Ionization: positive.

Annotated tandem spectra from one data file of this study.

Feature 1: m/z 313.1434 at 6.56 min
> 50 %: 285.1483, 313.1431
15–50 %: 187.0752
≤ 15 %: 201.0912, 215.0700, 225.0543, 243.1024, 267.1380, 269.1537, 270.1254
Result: Ion formula C19H21O4+; adduct and structure open.
Assigned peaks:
313.1431: precursor
285.1483: C18H21O3+
215.0700: C13H11O3+
187.0752: C12H11O2+

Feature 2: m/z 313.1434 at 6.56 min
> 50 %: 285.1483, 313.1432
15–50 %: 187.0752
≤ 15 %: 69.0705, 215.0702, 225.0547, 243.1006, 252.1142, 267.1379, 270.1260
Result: Ion formula C19H21O4+; adduct and structure open.
Assigned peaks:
313.1432: precursor
285.1483: C18H21O3+
215.0702: C13H11O3+
187.0752: C12H11O2+

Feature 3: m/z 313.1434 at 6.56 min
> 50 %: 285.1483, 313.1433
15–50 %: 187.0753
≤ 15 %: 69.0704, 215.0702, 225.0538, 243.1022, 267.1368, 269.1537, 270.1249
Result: Ion formula C19H21O4+; adduct and structure open.
Assigned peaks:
313.1433: precursor
285.1483: C18H21O3+
269.1537: C18H21O2+
215.0702: C13H11O3+
187.0753: C12H11O2+

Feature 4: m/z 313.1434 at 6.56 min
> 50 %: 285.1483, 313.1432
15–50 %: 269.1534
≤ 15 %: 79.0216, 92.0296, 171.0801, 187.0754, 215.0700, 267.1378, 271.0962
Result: Ion formula C19H21O4+; adduct and structure open.
Assigned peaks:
313.1432: precursor
285.1483: C18H21O3+
271.0962: C16H15O4+
269.1534: C18H21O2+
267.1378: C18H19O2+
215.0700: C13H11O3+
187.0754: C12H11O2+
171.0801: C12H11O+

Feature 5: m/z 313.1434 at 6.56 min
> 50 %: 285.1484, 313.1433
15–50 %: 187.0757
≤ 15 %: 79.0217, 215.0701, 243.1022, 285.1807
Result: Ion formula C19H21O4+; adduct and structure open.
Assigned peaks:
313.1433: precursor
285.1484: C18H21O3+
243.1022: C15H15O3+
215.0701: C13H11O3+
187.0757: C12H11O2+

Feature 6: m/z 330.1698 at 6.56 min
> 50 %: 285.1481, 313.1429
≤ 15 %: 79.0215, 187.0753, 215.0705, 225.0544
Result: Ion formula C19H24NO4+; adduct and structure open.
Assigned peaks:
313.1429: C19H21O4+
285.1481: C18H21O3+
187.0753: C12H11O2+

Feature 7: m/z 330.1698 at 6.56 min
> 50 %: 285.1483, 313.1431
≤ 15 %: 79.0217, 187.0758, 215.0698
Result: Ion formula C19H24NO4+; adduct and structure open.
Assigned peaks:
313.1431: C19H21O4+
285.1483: C18H21O3+
215.0698: C13H11O3+
187.0758: C12H11O2+

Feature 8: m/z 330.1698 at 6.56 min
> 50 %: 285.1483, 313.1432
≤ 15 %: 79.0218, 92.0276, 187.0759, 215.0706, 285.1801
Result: Ion formula C19H24NO4+; adduct and structure open.
Assigned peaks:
313.1432: C19H21O4+
285.1483: C18H21O3+
187.0759: C12H11O2+

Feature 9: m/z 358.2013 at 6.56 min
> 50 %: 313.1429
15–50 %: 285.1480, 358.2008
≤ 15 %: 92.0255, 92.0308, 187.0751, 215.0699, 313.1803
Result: Tentative composition C21H28NO4+.
Assigned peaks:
358.2008: precursor
313.1429: C19H21O4+
285.1480: C18H21O3+

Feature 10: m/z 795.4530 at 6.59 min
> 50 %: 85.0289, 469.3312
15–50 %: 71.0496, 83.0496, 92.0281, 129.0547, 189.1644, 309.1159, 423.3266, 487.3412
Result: [M+H]+ of C42H66O14: CC1CCC2(C(=O)OC3OC(CO)C(O)C(O)C3O)CCC3(C(=O)O)C(=CCC4C5(C)CCC(OC6OC(C)C(O)C(O)C6O)C(C)(C)C5CCC43C)C2C1C, or an isomer much like it. Likely class: Prenol lipids.
Assigned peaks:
487.3412: C30H47O5+
469.3312: C30H45O4+
423.3266: C29H43O2+
189.1644: C14H21+
129.0547: C6H9O3+
85.0289: C4H5O2+
83.0496: C5H7O+
71.0496: C4H7O+
Structure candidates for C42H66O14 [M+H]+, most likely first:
CC1CCC2(C(=O)OC3OC(CO)C(O)C(O)C3O)CCC3(C(=O)O)C(=CCC4C5(C)CCC(OC6OC(C)C(O)C(O)C6O)C(C)(C)C5CCC43C)C2C1C, p=0.06
CC1CCC2(C(=O)O)CCC3(C(=O)O)C(=CCC4C5(C)CCC(OC6OC(C)C(O)C(OC7OC(CO)C(O)C(O)C7O)C6O)C(C)(C)C5CCC43C)C2C1C, p=0.04
other, p=0.90

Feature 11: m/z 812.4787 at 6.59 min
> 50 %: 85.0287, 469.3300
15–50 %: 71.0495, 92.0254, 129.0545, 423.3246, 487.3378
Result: [M+NH4]+ of C42H66O14: CC1CCC2(C(=O)O)CCC3(C(=O)O)C(=CCC4C5(C)CCC(OC6OC(C)C(OC7OC(CO)C(O)C(O)C7O)C(O)C6O)C(C)(C)C5CCC43C)C2C1C, or an isomer much like it. Likely class: Prenol lipids.
Assigned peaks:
469.3300: C30H45O4+
423.3246: C29H43O2+
129.0545: C6H9O3+
92.0254: C6H4O+•
85.0287: C4H5O2+
71.0495: C4H7O+
Structure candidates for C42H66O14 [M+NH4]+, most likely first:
CC1CCC2(C(=O)O)CCC3(C(=O)O)C(=CCC4C5(C)CCC(OC6OC(C)C(O)C(OC7OC(CO)C(O)C(O)C7O)C6O)C(C)(C)C5CCC43C)C2C1C, p=0.06
CC1CCC2(C(=O)OC3OC(CO)C(O)C(O)C3O)CCC3(C(=O)O)C(=CCC4C5(C)CCC(OC6OC(C)C(O)C(O)C6O)C(C)(C)C5CCC43C)C2C1C, p=0.03
CC1CCC2(C(=O)O)CCC3(C(=O)O)C(=CCC4C5(C)CCC(OC6OC(C)C(OC7OC(CO)C(O)C(O)C7O)C(O)C6O)C(C)(C)C5CCC43C)C2C1C, p=0.03
other, p=0.88

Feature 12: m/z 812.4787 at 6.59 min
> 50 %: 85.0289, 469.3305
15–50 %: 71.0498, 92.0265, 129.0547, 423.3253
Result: [M+NH4]+ of C42H66O14: CC1CCC2(C(=O)O)CCC3(C(=O)O)C(=CCC4C5(C)CCC(OC6OC(C)C(OC7OC(CO)C(O)C(O)C7O)C(O)C6O)C(C)(C)C5CCC43C)C2C1C, or an isomer much like it. Likely class: Prenol lipids.
Assigned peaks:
469.3305: C30H45O4+
423.3253: C29H43O2+
129.0547: C6H9O3+
92.0265: C6H4O+•
85.0289: C4H5O2+
71.0498: C4H7O+
Structure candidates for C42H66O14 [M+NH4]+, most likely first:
CC1CCC2(C(=O)O)CCC3(C(=O)O)C(=CCC4C5(C)CCC(OC6OC(C)C(O)C(OC7OC(CO)C(O)C(O)C7O)C6O)C(C)(C)C5CCC43C)C2C1C, p=0.06
CC1CCC2(C(=O)OC3OC(CO)C(O)C(O)C3O)CCC3(C(=O)O)C(=CCC4C5(C)CCC(OC6OC(C)C(O)C(O)C6O)C(C)(C)C5CCC43C)C2C1C, p=0.03
CC1CCC2(C(=O)O)CCC3(C(=O)O)C(=CCC4C5(C)CCC(OC6OC(C)C(OC7OC(CO)C(O)C(O)C7O)C(O)C6O)C(C)(C)C5CCC43C)C2C1C, p=0.03
other, p=0.88

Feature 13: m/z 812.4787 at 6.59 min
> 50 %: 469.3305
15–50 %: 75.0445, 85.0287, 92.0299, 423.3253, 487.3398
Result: [M+NH4]+ of C42H66O14: CC1CCC2(C(=O)O)CCC3(C(=O)O)C(=CCC4C5(C)CCC(OC6OC(C)C(O)C(OC7OC(CO)C(O)C(O)C7O)C6O)C(C)(C)C5CCC43C)C2C1C, or an isomer much like it.
Assigned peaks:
469.3305: C30H45O4+
423.3253: C29H43O2+
85.0287: C4H5O2+
75.0445: C3H7O2+

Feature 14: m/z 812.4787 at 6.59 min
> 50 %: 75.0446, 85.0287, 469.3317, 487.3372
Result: [M+NH4]+ of C42H66O14: CC1CCC2(C(=O)O)CCC3(C(=O)O)C(=CCC4C5(C)CCC(OC6OC(C)C(O)C(OC7OC(CO)C(O)C(O)C7O)C6O)C(C)(C)C5CCC43C)C2C1C, or an isomer much like it. Likely class: Prenol lipids.
Assigned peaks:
469.3317: C30H45O4+
85.0287: C4H5O2+
75.0446: C3H7O2+

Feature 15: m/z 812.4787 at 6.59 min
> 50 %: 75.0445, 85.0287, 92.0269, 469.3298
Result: [M+NH4]+ of C42H66O14: CC1CCC2(C(=O)O)CCC3(C(=O)O)C(=CCC4C5(C)CCC(OC6OC(C)C(O)C(OC7OC(CO)C(O)C(O)C7O)C6O)C(C)(C)C5CCC43C)C2C1C, or an isomer much like it. Likely class: Prenol lipids.
Assigned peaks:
469.3298: C30H45O4+
85.0287: C4H5O2+
75.0445: C3H7O2+

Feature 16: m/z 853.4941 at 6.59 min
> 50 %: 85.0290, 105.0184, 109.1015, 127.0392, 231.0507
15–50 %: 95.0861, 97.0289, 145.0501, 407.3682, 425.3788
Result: Ion formula C45H73O15+; adduct and structure open.
Assigned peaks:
425.3788: C30H49O+
407.3682: C30H47+
231.0507: C9H11O7+
145.0501: C6H9O4+
127.0392: C6H7O3+
109.1015: C8H13+
105.0184: C3H5O4+
97.0289: C5H5O2+
95.0861: C7H11+
85.0290: C4H5O2+

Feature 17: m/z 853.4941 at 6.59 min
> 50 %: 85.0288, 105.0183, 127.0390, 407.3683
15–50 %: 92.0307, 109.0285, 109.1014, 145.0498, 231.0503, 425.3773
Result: Ion formula C45H73O15+; adduct and structure open. Likely class: Prenol lipids.
Assigned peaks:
425.3773: C30H49O+
407.3683: C30H47+
231.0503: C9H11O7+
145.0498: C6H9O4+
127.0390: C6H7O3+
109.1014: C8H13+
109.0285: C6H5O2+
105.0183: C3H5O4+
85.0288: C4H5O2+

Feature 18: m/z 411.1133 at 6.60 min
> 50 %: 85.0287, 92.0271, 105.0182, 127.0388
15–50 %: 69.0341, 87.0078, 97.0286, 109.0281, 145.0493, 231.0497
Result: Tentative composition C15H23O13+.
Assigned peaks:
231.0497: C9H11O7+
145.0493: C6H9O4+
127.0388: C6H7O3+
109.0281: C6H5O2+
105.0182: C3H5O4+
97.0286: C5H5O2+
87.0078: C3H3O3+
85.0287: C4H5O2+
69.0341: C4H5O+

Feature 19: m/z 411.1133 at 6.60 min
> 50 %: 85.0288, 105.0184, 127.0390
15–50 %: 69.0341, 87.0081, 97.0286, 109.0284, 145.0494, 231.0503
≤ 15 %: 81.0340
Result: Tentative composition C15H23O13+.
Assigned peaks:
231.0503: C9H11O7+
145.0494: C6H9O4+
127.0390: C6H7O3+
109.0284: C6H5O2+
105.0184: C3H5O4+
97.0286: C5H5O2+
87.0081: C3H3O3+
85.0288: C4H5O2+
81.0340: C5H5O+
69.0341: C4H5O+

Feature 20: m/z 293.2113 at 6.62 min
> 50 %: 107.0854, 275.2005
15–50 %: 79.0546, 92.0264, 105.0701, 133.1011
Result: Ion formula C18H29O3+; adduct and structure open.
Assigned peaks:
275.2005: C18H27O2+
133.1011: C10H13+
107.0854: C8H11+
105.0701: C8H9+
92.0264: C6H4O+•
79.0546: C6H7+

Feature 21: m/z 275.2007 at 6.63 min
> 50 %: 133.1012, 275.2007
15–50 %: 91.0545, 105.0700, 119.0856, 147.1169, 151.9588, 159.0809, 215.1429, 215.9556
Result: Ion formula C18H27O2+; adduct and structure open.
Assigned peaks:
275.2007: precursor
215.1429: C15H19O+
159.0809: C11H11O+
147.1169: C11H15+
133.1012: C10H13+
119.0856: C9H11+
105.0700: C8H9+
91.0545: C7H7+

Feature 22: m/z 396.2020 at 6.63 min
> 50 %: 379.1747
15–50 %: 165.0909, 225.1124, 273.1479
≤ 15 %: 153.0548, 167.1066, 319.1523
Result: Ion C20H30NO7+, likely [M+NH4]+ of C20H26O7; structure open.
Assigned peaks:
379.1747: C20H27O7+
273.1479: C17H21O3+
225.1124: C12H17O4+
167.1066: C10H15O2+
165.0909: C10H13O2+
153.0548: C8H9O3+

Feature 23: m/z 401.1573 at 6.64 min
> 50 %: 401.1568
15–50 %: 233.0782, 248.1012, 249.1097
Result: Ion formula C20H26NaO7+; adduct and structure open.
Assigned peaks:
401.1568: precursor
249.1097: C12H18NaO4+
248.1012: C12H17NaO4+•
233.0782: C11H14NaO4+

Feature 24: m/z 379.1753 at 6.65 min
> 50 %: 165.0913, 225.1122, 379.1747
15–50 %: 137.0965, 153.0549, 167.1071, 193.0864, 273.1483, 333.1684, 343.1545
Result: Ion formula C20H27O7+; adduct and structure open.
Assigned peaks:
379.1747: precursor
343.1545: C20H23O5+
273.1483: C17H21O3+
225.1122: C12H17O4+
193.0864: C11H13O3+
167.1071: C10H15O2+
165.0913: C10H13O2+
153.0549: C8H9O3+
137.0965: C9H13O+

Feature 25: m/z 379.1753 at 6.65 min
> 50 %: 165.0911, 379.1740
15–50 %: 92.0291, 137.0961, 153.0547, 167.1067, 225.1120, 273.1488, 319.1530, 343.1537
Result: Ion formula C20H27O7+; adduct and structure open.
Assigned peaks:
379.1740: precursor
343.1537: C20H23O5+
319.1530: C18H23O5+
273.1488: C17H21O3+
225.1120: C12H17O4+
167.1067: C10H15O2+
165.0911: C10H13O2+
153.0547: C8H9O3+
137.0961: C9H13O+

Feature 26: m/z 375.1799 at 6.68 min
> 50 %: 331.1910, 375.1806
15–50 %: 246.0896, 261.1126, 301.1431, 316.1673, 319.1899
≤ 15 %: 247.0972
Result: Tentative composition C21H27O6+.
Assigned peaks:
375.1806: precursor
331.1910: C20H27O4+
319.1899: C19H27O4+
316.1673: C19H24O4+•
301.1431: C18H21O4+
261.1126: C15H17O4+
247.0972: C14H15O4+
246.0896: C14H14O4+•

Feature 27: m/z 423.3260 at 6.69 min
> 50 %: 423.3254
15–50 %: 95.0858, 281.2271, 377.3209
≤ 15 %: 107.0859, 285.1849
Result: Ion formula C29H43O2+; adduct and structure open.
Assigned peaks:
423.3254: precursor
377.3209: C28H41+
285.1849: C19H25O2+
281.2271: C21H29+
107.0859: C8H11+
95.0858: C7H11+

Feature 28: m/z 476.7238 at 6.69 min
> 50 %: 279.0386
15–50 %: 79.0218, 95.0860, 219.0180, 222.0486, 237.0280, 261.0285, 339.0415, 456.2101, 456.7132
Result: Unknown.

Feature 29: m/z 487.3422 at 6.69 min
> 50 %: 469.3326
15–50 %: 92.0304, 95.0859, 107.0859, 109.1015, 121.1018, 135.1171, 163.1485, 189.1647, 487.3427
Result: Ion formula C30H47O5+; adduct and structure open. Possibly formed in the source.
Assigned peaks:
487.3427: precursor
469.3326: C30H45O4+
189.1647: C14H21+
163.1485: C12H19+
135.1171: C10H15+
121.1018: C9H13+
109.1015: C8H13+
107.0859: C8H11+
95.0859: C7H11+

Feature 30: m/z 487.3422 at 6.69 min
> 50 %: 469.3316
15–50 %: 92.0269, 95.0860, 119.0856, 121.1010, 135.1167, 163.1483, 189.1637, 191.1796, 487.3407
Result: Ion formula C30H47O5+; adduct and structure open. Possibly formed in the source.
Assigned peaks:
487.3407: precursor
469.3316: C30H45O4+
191.1796: C14H23+
189.1637: C14H21+
163.1483: C12H19+
135.1167: C10H15+
121.1010: C9H13+
119.0856: C9H11+
95.0860: C7H11+
